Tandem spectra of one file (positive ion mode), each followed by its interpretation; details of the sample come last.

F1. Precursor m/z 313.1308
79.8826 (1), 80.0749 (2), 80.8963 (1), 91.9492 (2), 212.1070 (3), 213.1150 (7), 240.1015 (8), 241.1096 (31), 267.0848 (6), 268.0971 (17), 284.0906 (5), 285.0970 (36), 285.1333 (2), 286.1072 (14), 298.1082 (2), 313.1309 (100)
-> No annotation. tR 575 s.

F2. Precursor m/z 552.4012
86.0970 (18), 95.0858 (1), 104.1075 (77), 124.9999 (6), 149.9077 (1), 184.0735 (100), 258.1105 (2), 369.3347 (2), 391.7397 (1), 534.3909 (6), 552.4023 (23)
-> Fragments are those of a lysophosphatidylcholine. Mass fits LPC 20:0, C28H58NO7P, as [M+H]+. tR 575 s.
Annotated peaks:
- 86.0970 C5H12N+
- 104.1075 C5H14NO+
- 124.9999 C2H6O4P+
- 184.0735 C5H15NO4P+
- 552.4023 C28H59NO7P+ (precursor)

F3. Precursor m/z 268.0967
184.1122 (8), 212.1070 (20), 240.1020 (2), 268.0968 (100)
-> Composition C16H14NO3+; not identified further. Class: Coumarins and derivatives. Confidence 1.00. tR 576 s.
Annotated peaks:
- 184.1122 C13H14N+ (C3O3 lost)
- 212.1070 C14H14NO+ (C2O2 lost)
- 240.1020 C15H14NO2+ (CO lost)
- 268.0968 C16H14NO3+ (precursor)
Structure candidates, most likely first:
- Coumarin 343, O=C(O)c1cc2cc3c4c(c2oc1=O)CCCN4CCC3 as [M+H-H2O]+: 0.30
- Cc1cc(=O)oc2c1c(=O)n1c3c(cccc23)CCC1 as [M+H]+: 0.04
- none of these: 0.66

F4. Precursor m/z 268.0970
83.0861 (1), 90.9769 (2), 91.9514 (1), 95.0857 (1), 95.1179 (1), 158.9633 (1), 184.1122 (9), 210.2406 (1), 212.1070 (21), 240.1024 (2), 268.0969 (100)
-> Composition C16H14NO3+; not identified further. Class: Coumarins and derivatives. Confidence 1.00. tR 582 s.
Annotated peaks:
- 184.1122 C13H14N+ (C3O3 lost)
- 212.1070 C14H14NO+ (C2O2 lost)
- 240.1024 C15H14NO2+ (CO lost)
- 268.0969 C16H14NO3+ (precursor)

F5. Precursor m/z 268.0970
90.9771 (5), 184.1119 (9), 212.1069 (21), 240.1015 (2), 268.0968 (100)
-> Composition C16H14NO3+; not identified further. Class: Coumarins and derivatives. Confidence 1.00. tR 587 s.
Annotated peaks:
- 184.1119 C13H14N+ (C3O3 lost)
- 212.1069 C14H14NO+ (C2O2 lost)
- 268.0968 C16H14NO3+ (precursor)
Structure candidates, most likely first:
- Coumarin 343, O=C(O)c1cc2cc3c4c(c2oc1=O)CCCN4CCC3 as [M+H-H2O]+: 0.30
- Cc1cc(=O)oc2c1c(=O)n1c3c(cccc23)CCC1 as [M+H]+: 0.04
- none of these: 0.66

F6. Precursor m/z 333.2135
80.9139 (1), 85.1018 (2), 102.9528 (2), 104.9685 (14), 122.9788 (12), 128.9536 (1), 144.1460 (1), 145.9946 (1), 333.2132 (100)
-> Unknown. tR 618 s.

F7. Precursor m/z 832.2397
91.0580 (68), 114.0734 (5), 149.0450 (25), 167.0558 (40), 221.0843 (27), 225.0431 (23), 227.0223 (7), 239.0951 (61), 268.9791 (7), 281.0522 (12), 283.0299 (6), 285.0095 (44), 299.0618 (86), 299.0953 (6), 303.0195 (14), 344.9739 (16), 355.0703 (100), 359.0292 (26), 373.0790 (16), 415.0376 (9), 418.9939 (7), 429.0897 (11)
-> No annotation. tR 657 s.

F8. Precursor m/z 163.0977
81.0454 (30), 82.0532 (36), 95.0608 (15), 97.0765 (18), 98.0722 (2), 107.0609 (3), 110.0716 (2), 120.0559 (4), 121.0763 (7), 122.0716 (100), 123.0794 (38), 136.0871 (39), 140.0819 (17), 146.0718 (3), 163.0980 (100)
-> Composition C8H11N4+; not identified further. Confidence 1.00. tR 657 s.
Annotated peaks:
- 81.0454 C4H5N2+ (C4H6N2 lost)
- 95.0608 C5H7N2+ (C3H4N2 lost)
- 97.0765 C5H9N2+ (C3H2N2 lost)
- 121.0763 C7H9N2+ (CH2N2 lost)
- 122.0716 C6H8N3+ (C2H3N lost)
- 123.0794 C6H9N3+•
- 136.0871 C7H10N3+ (HCN lost)
- 163.0980 C8H11N4+ (precursor)

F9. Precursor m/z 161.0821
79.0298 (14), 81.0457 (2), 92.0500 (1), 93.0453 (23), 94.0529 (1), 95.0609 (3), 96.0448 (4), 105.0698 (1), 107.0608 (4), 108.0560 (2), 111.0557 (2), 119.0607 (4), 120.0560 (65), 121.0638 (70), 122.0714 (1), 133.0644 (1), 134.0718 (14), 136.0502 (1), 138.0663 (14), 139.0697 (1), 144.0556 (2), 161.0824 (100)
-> Composition C8H9N4+; not identified further. Confidence 1.00. tR 661 s.
Annotated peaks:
- 79.0298 C4H3N2+ (C4H6N2 lost)
- 93.0453 C5H5N2+ (C3H4N2 lost)
- 107.0608 C6H7N2+ (C2H2N2 lost)
- 119.0607 C7H7N2+ (CH2N2 lost)
- 120.0560 C6H6N3+ (C2H3N lost)
- 121.0638 C6H7N3+•
- 134.0718 C7H8N3+ (HCN lost)
- 161.0824 C8H9N4+ (precursor)

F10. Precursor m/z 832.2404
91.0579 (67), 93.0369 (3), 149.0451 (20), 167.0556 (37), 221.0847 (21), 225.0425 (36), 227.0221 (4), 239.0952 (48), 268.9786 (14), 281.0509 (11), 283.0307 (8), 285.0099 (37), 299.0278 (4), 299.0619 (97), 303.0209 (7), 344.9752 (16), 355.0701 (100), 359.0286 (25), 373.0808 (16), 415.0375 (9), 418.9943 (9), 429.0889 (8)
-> Unknown. tR 662 s.

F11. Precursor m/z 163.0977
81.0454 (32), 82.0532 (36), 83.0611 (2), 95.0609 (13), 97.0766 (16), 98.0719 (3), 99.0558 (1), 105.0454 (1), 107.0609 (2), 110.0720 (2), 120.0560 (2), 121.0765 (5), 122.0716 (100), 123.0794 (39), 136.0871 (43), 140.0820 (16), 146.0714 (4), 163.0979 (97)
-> Composition C8H11N4+; not identified further. Confidence 1.00. tR 663 s.
Annotated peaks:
- 81.0454 C4H5N2+ (C4H6N2 lost)
- 95.0609 C5H7N2+ (C3H4N2 lost)
- 97.0766 C5H9N2+ (C3H2N2 lost)
- 121.0765 C7H9N2+ (CH2N2 lost)
- 122.0716 C6H8N3+ (C2H3N lost)
- 123.0794 C6H9N3+•
- 136.0871 C7H10N3+ (HCN lost)
- 163.0979 C8H11N4+ (precursor)

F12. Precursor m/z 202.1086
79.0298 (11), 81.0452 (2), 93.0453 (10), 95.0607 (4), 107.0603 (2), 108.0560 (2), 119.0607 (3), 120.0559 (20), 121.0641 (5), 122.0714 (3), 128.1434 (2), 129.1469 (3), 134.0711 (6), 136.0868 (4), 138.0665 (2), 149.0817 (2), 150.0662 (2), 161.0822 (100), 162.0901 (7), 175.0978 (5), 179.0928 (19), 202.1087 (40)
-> Composition C10H12N5+; not identified further. Confidence 0.99. tR 663 s.
Annotated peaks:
- 79.0298 C4H3N2+
- 93.0453 C5H5N2+
- 120.0559 C6H6N3+ (C4H6N2 lost)
- 134.0711 C7H8N3+ (C3H4N2 lost)
- 136.0868 C7H10N3+ (C3H2N2 lost)
- 161.0822 C8H9N4+ (C2H3N lost)
- 175.0978 C9H11N4+ (HCN lost)
- 202.1087 C10H12N5+ (precursor)

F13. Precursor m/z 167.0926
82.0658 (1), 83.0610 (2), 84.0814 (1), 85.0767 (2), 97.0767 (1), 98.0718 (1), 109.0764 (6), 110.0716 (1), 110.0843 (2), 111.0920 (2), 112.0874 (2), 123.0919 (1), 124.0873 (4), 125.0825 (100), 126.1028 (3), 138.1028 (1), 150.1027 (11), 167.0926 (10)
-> Likely formula C7H10N4O ([M+H]+, ion C7H11N4O+). Class: Organonitrogen compounds. Confidence 0.94. tR 665 s.
Annotated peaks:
- 109.0764 C6H9N2+ (CH2N2O lost)
- 124.0873 C6H10N3+ (HNCO lost)
- 125.0825 C5H9N4+ (C2H2O lost)
- 167.0926 C7H11N4O+ (precursor)
Structure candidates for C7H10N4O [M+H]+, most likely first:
- CC(=O)Nc1nc(C)nc(C)n1 (in silico): 0.06
- CC(=O)Nc1nnc(C)c(C)n1 (in silico): 0.05
- N-[6-(methylamino)pyrimidin-4-yl]acetamide, CNc1cc(NC(C)=O)ncn1: 0.04
- none of these: 0.85

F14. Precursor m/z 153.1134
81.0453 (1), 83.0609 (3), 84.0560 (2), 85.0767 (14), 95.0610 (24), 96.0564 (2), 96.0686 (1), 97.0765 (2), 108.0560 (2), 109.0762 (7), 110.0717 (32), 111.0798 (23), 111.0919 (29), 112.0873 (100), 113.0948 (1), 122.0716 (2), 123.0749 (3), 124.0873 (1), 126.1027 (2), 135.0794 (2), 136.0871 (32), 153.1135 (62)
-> Composition C7H13N4+; not identified further. Confidence 1.00. tR 667 s.
Annotated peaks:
- 85.0767 C4H9N2+ (C3H4N2 lost)
- 95.0610 C5H7N2+ (C2H6N2 lost)
- 109.0762 C6H9N2+ (CH4N2 lost)
- 110.0717 C5H8N3+ (C2H5N lost)
- 111.0919 C6H11N2+ (CH2N2 lost)
- 112.0873 C5H10N3+ (C2H3N lost)
- 136.0871 C7H10N3+ (NH3 lost)
- 153.1135 C7H13N4+ (precursor)

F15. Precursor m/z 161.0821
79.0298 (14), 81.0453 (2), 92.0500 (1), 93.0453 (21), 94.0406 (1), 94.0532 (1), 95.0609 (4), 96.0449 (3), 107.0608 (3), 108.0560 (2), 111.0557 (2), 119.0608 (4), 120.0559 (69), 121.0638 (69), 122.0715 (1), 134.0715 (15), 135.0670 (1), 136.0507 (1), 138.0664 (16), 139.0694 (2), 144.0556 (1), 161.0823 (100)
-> Composition C8H9N4+; not identified further. Confidence 1.00. tR 667 s.
Annotated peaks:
- 79.0298 C4H3N2+ (C4H6N2 lost)
- 93.0453 C5H5N2+ (C3H4N2 lost)
- 95.0609 C5H7N2+ (C3H2N2 lost)
- 107.0608 C6H7N2+ (C2H2N2 lost)
- 119.0608 C7H7N2+ (CH2N2 lost)
- 120.0559 C6H6N3+ (C2H3N lost)
- 121.0638 C6H7N3+•
- 134.0715 C7H8N3+ (HCN lost)
- 161.0823 C8H9N4+ (precursor)

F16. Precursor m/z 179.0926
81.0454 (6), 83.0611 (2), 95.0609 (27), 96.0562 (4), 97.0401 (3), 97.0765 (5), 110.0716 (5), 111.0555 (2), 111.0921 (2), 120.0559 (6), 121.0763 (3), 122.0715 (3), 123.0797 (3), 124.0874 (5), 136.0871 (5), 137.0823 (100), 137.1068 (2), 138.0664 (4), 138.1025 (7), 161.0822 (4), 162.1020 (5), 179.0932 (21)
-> Composition C8H11N4O+; not identified further. Confidence 1.00. tR 668 s.
Annotated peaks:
- 81.0454 C4H5N2+ (C4H6N2O lost)
- 95.0609 C5H7N2+ (C3H4N2O lost)
- 96.0562 C4H6N3+ (C4H5NO lost)
- 97.0765 C5H9N2+ (C3H2N2O lost)
- 110.0716 C5H8N3+ (C3H3NO lost)
- 120.0559 C6H6N3+ (C2H5NO lost)
- 124.0874 C6H10N3+ (C2HNO lost)
- 136.0871 C7H10N3+ (HNCO lost)
- 137.0823 C6H9N4+ (C2H2O lost)
- 138.0664 C6H8N3O+ (C2H3N lost)
- 161.0822 C8H9N4+ (H2O lost)
- 179.0932 C8H11N4O+ (precursor)

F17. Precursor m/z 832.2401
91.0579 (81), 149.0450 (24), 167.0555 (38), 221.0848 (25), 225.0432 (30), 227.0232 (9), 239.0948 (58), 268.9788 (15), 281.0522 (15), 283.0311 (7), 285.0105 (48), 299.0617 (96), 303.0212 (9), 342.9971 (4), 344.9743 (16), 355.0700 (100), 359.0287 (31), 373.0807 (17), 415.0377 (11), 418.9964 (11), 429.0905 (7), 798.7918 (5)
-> Unknown. tR 668 s.

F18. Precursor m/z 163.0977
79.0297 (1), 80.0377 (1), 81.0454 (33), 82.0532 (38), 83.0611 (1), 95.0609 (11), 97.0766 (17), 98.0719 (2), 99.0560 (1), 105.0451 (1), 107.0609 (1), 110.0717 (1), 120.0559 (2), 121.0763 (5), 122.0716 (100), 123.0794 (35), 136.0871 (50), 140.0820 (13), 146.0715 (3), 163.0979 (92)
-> Composition C8H11N4+; not identified further. Confidence 1.00. tR 669 s.
Annotated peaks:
- 81.0454 C4H5N2+ (C4H6N2 lost)
- 95.0609 C5H7N2+ (C3H4N2 lost)
- 97.0766 C5H9N2+ (C3H2N2 lost)
- 121.0763 C7H9N2+ (CH2N2 lost)
- 122.0716 C6H8N3+ (C2H3N lost)
- 123.0794 C6H9N3+•
- 136.0871 C7H10N3+ (HCN lost)
- 163.0979 C8H11N4+ (precursor)

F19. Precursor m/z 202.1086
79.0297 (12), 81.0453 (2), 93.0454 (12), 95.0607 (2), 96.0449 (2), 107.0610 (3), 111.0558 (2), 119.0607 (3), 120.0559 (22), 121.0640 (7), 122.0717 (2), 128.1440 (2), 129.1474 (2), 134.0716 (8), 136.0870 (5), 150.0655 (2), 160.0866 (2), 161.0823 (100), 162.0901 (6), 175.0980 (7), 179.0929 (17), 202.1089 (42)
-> Composition C10H12N5+; not identified further. Confidence 0.99. tR 669 s.
Annotated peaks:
- 79.0297 C4H3N2+
- 93.0454 C5H5N2+
- 120.0559 C6H6N3+ (C4H6N2 lost)
- 134.0716 C7H8N3+ (C3H4N2 lost)
- 136.0870 C7H10N3+ (C3H2N2 lost)
- 161.0823 C8H9N4+ (C2H3N lost)
- 175.0980 C9H11N4+ (HCN lost)
- 202.1089 C10H12N5+ (precursor)

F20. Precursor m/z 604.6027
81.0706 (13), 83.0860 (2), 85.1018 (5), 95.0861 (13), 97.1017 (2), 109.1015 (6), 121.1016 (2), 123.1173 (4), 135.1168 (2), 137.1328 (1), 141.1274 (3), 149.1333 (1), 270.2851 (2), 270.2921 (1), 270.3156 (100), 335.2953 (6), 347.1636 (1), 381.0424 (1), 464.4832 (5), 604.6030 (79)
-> Level 4: C40H78NO2+. tR 669 s.
Annotated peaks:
- 81.0706 C6H9+
- 85.1018 C6H13+
- 95.0861 C7H11+
- 109.1015 C8H13+
- 123.1173 C9H15+
- 270.3156 C18H40N+
- 335.2953 C22H39O2+
- 464.4832 C31H62NO+
- 604.6030 C40H78NO2+ (precursor)

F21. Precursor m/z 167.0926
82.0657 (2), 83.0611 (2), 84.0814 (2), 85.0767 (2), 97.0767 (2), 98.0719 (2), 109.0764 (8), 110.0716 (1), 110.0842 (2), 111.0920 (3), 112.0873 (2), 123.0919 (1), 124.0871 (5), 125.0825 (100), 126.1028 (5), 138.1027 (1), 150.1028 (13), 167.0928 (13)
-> Likely formula C7H10N4O ([M+H]+, ion C7H11N4O+). Class: Organonitrogen compounds. Confidence 0.94. tR 671 s.
Annotated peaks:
- 109.0764 C6H9N2+ (CH2N2O lost)
- 124.0871 C6H10N3+ (HNCO lost)
- 125.0825 C5H9N4+ (C2H2O lost)
- 167.0928 C7H11N4O+ (precursor)
Structure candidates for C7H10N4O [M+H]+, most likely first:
- CC(=O)Nc1nc(C)nc(C)n1 (in silico): 0.06
- CC(=O)Nc1nnc(C)c(C)n1 (in silico): 0.05
- N-[6-(methylamino)pyrimidin-4-yl]acetamide, CNc1cc(NC(C)=O)ncn1: 0.04
- none of these: 0.85

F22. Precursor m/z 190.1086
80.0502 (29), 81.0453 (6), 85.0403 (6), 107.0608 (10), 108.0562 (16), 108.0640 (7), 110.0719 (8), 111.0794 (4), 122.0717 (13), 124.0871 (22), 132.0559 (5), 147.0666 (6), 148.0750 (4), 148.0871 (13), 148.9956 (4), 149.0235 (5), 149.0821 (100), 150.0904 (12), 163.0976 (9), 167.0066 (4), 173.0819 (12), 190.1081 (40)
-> Composition C9H12N5+; not identified further. Confidence 0.99. tR 671 s.
Annotated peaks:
- 80.0502 C5H6N+
- 81.0453 C4H5N2+
- 107.0608 C6H7N2+ (C3H5N3 lost)
- 108.0562 C5H6N3+ (C4H6N2 lost)
- 110.0719 C5H8N3+ (C4H4N2 lost)
- 122.0717 C6H8N3+ (C3H4N2 lost)
- 124.0871 C6H10N3+ (C3H2N2 lost)
- 132.0559 C7H6N3+ (C2H6N2 lost)
- 147.0666 C7H7N4+ (C2H5N lost)
- 148.0871 C8H10N3+ (CH2N2 lost)
- 149.0821 C7H9N4+ (C2H3N lost)
- 150.0904 C7H10N4+•
- 163.0976 C8H11N4+ (HCN lost)
- 173.0819 C9H9N4+ (NH3 lost)
- 190.1081 C9H12N5+ (precursor)

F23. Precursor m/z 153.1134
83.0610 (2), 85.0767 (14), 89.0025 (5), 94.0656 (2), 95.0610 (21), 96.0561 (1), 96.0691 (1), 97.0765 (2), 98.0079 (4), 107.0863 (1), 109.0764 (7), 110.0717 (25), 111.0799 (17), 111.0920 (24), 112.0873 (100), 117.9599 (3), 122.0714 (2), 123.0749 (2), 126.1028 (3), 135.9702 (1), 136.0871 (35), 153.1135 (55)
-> Composition C7H13N4+; not identified further. Confidence 1.00. tR 673 s.
Annotated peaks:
- 85.0767 C4H9N2+ (C3H4N2 lost)
- 95.0610 C5H7N2+ (C2H6N2 lost)
- 109.0764 C6H9N2+ (CH4N2 lost)
- 110.0717 C5H8N3+ (C2H5N lost)
- 111.0920 C6H11N2+ (CH2N2 lost)
- 112.0873 C5H10N3+ (C2H3N lost)
- 136.0871 C7H10N3+ (NH3 lost)
- 153.1135 C7H13N4+ (precursor)

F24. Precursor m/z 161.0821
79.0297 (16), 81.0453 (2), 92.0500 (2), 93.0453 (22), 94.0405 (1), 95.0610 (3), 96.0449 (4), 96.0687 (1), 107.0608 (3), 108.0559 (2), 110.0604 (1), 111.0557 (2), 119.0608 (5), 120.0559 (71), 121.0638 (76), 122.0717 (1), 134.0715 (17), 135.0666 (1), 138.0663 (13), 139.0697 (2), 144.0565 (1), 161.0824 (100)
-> Composition C8H9N4+; not identified further. Confidence 1.00. tR 674 s.
Annotated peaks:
- 79.0297 C4H3N2+ (C4H6N2 lost)
- 93.0453 C5H5N2+ (C3H4N2 lost)
- 95.0610 C5H7N2+ (C3H2N2 lost)
- 107.0608 C6H7N2+ (C2H2N2 lost)
- 119.0608 C7H7N2+ (CH2N2 lost)
- 120.0559 C6H6N3+ (C2H3N lost)
- 121.0638 C6H7N3+•
- 134.0715 C7H8N3+ (HCN lost)
- 161.0824 C8H9N4+ (precursor)

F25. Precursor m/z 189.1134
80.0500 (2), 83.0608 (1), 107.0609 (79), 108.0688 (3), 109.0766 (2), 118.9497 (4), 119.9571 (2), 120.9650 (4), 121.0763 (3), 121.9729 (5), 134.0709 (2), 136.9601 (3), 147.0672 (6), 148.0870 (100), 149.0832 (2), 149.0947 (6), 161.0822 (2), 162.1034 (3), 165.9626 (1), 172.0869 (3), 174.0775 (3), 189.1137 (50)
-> Composition C10H13N4+; not identified further. Confidence 0.99. tR 674 s.
Annotated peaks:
- 107.0609 C6H7N2+ (C4H6N2 lost)
- 147.0672 C7H7N4+ (C3H6 lost)
- 148.0870 C8H10N3+ (C2H3N lost)
- 189.1137 C10H13N4+ (precursor)

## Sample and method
Acquired on: Q Exactive
Study design: Dissolved organic matter from seawater collected during a student cruise in the California Current Ecosystem was extracted on PPL cartridges and profiled by LC-MS.
Run type: pooled QC
Data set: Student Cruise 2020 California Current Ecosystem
Keywords: DOM, Ocean, CCE
